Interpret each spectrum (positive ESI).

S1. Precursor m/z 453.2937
453.2939 100 C22H42N2NaO6+ precursor
366.2617 18 C19H37NNaO4+ (C3H5NO2 lost)
128.0321 13 C3H7NNaO3+
435.2829 7 C22H40N2NaO5+ (H2O lost)
348.2512 2 C19H35NNaO3+
110.0217 2 C3H5NNaO2+
391.2938 1 C21H40N2NaO3+ (CH2O3 lost)
227.0637 1 C7H12N2NaO5+
140.0319 1 C4H7NNaO3+
Result: Ion C22H42N2NaO6+, likely [M+Na]+ of C22H42N2O6; structure open. RT = 556 s.
Ranked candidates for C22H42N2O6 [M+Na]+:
N-3-hydroxy-13-methyl-hexadecanoyl glycyl-serine, CC(C)CCCCCCCCCCCC(O)CC(=O)NCC(=O)NC(CO)C(=O)O 0.44
CCCCCCCCCCCCCCC(O)CC(=O)NCC(=O)NC(CO)C(=O)O (in silico) 0.05
other 0.51

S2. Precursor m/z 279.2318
95.0861 100 C7H11+
81.0706 97 C6H9+
279.2320 55 C18H31O2+ precursor
109.1016 44 C8H13+
123.1171 25 C9H15+
137.1326 15 C10H17+
121.1015 15 C9H13+
93.0705 15 C7H9+
107.0860 14 C8H11+
135.1170 14 C10H15+
261.2216 13 C18H29O+ (H2O lost)
173.1326 11
79.0549 10 C6H7+
149.1326 9 C11H17+
Result: Lipid FA 18:3 (C18H30O2, [M+H]+), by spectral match. RT = 557 s

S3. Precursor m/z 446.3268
446.3265 100 C27H44NO4+ precursor
400.3213 32 C26H42NO2+ (CH2O2 lost)
173.0599 15 C11H9O2+
164.0707 11 C9H10NO2+
161.0598 9 C10H9O2+
193.0497 8 C10H9O4+
149.0599 7 C9H9O2+
175.0755 5 C11H11O2+
123.0443 4 C7H7O2+
95.0861 4 C7H11+
152.0707 4 C8H10NO2+
147.0441 4 C9H7O2+
81.0705 4 C6H9+
137.0599 3 C8H9O2+
Result: Ion formula C27H44NO4+; adduct and structure open. RT = 558 s

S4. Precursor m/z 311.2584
81.0706 100 C6H9+
279.2320 98 C18H31O2+ (CH4O lost)
95.0861 94 C7H11+
283.1694 64
109.1016 61 C8H13+
265.1588 60
121.1015 46 C9H13+
261.2215 37 C18H29O+ (CH6O2 lost)
135.1170 37 C10H15+
107.0860 36 C8H11+
93.0704 34 C7H9+
83.0862 32 C6H11+
223.1121 31
147.1170 31 C11H15+
Result: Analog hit: FA 18:2;O | [M+H]+ | delta +14.0157 | +CH2. (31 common, 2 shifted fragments) That gives C19H34O3 ([M+H]+). Treat the relationship as a lead only. RT = 559 s

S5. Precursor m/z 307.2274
275.2008 100 C18H27O2+ (CH4O lost)
307.2272 53 C19H31O3+ precursor
151.1120 32 C10H15O+
95.0861 28 C7H11+
81.0706 26 C6H9+
133.1015 23 C10H13+
119.0859 22 C9H11+
93.0705 21 C7H9+
107.0861 20 C8H11+
121.1016 20 C9H13+
131.0858 19 C10H11+
149.0963 18 C10H13O+
159.1170 17 C12H15+
257.1903 17 C18H25O+ (CH6O2 lost)
Result: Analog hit: FA 18:2;O3 | [M+H-2H2O]+ | delta +14.0157 | +CH2. (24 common, 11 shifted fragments) That gives C19H31O3+. Most simply one more CH2 (methylated form or homolog), position undetermined. The formula is firmer than the structure. RT = 560 s

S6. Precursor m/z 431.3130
145.0609 100 C5H9N2O3+
106.0504 47 C3H8NO3+
326.2691 29 C19H36NO3+
413.3014 27 C22H41N2O5+ (H2O lost)
251.2371 21 C17H31O+
116.0346 17 C4H6NO3+
280.2636 14 C18H34NO+
395.2909 13 C22H39N2O4+ (2 H2O lost)
298.2741 13 C18H36NO2+
163.0715 9 C5H11N2O4+
97.1017 6 C7H13+
187.0715 5 C7H11N2O4+
83.0862 5 C6H11+
Result: Ion C22H43N2O6+, likely [M+H]+ of C22H42N2O6; structure open. Class: Carboxylic acids and derivatives. RT = 561 s.
Ranked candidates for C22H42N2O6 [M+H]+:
N-3-hydroxy-13-methyl-hexadecanoyl glycyl-serine, CC(C)CCCCCCCCCCCC(O)CC(=O)NCC(=O)NC(CO)C(=O)O 0.30
CCCCCCCCCCCCCCC(O)CC(=O)NCC(=O)NC(CO)C(=O)O (in silico) 0.03
CCCC(C)CCCCCCCCCC(O)CC(=O)NCC(=O)NC(CO)C(=O)O 0.03
other 0.64

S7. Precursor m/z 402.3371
402.3371 100 C26H44NO2+ precursor
149.0599 66 C9H9O2+
163.0755 24 C10H11O2+
161.0599 13 C10H9O2+
137.0599 10 C8H9O2+
175.0756 9 C11H11O2+
131.0494 9 C9H7O+
385.3104 8 C26H41O2+ (NH3 lost)
123.0444 7 C7H7O2+
145.0650 6 C10H9O+
151.0754 5 C9H11O2+
83.0862 5 C6H11+
189.0912 5 C12H13O2+
97.1017 5 C7H13+
Result: Ion formula C26H44NO2+; adduct and structure open. RT = 561 s

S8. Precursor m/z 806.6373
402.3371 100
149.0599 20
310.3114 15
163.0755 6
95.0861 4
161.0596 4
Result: No confident match or formula. RT = 562 s

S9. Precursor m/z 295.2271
277.2164 100 C18H29O2+ (H2O lost)
295.2269 83 C18H31O3+ precursor
81.0706 39 C6H9+
95.0861 35 C7H11+
93.0705 33 C7H9+
121.1015 28 C9H13+
151.1119 26 C10H15O+
107.0860 25 C8H11+
135.1170 24 C10H15+
109.1017 22 C8H13+
133.1014 19 C10H13+
79.0549 19 C6H7+
99.0810 18 C6H11O+
119.0859 14 C9H11+
Result: Ion formula C18H31O3+; adduct and structure open. RT = 563 s

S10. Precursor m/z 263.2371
263.2370 100 C18H31O+ precursor
95.0861 51 C7H11+
81.0705 47 C6H9+
245.2265 38 C18H29+ (H2O lost)
109.1016 33 C8H13+
121.1015 20 C9H13+
149.1326 18 C11H17+
135.1170 17 C10H15+
123.1171 15 C9H15+
93.0704 13 C7H9+
163.1482 12 C12H19+
107.0860 12 C8H11+
133.1014 12 C10H13+
147.1169 11 C11H15+
Result: Ion formula C18H31O+; adduct and structure open. RT = 564 s

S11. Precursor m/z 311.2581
279.2318 100 C18H31O2+ (CH4O lost)
95.0861 68 C7H11+
81.0705 67 C6H9+
99.0809 55 C6H11O+
147.1169 39 C11H15+
109.1016 38 C8H13+
261.2213 32 C18H29O+ (CH6O2 lost)
113.0965 30 C7H13O+
243.2108 25 C18H27+ (CH8O3 lost)
121.1015 24 C9H13+
85.1018 24 C6H13+
107.0860 22 C8H11+
135.1169 21 C10H15+
133.1013 19 C10H13+
Result: Ion formula C19H35O3+; adduct and structure open. RT = 565 s

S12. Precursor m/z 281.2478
97.1017 100 C7H13+
83.0862 93 C6H11+
95.0861 68 C7H11+
81.0706 65 C6H9+
245.2266 51 C18H29+ (2 H2O lost)
109.1016 47 C8H13+
263.2371 44 C18H31O+ (H2O lost)
111.1172 40 C8H15+
121.1015 37 C9H13+
133.1014 37 C10H13+
281.2469 34 C18H33O2+ precursor
149.1326 31 C11H17+
147.1170 31 C11H15+
135.1170 30 C10H15+
Result: Ion formula C18H33O2+; adduct and structure open. RT = 565 s

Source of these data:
Species: Mus musculus
Acquired on: Q Exactive
Study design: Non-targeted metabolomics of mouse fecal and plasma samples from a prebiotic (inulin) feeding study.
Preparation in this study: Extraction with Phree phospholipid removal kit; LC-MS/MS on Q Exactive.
Sample metadata: treatment: inulin prebiotic; material: feces; extract: Phree phospholipid removal kit
Project: Plasma and Fecal Samples
Keywords: metabolomics, plasma
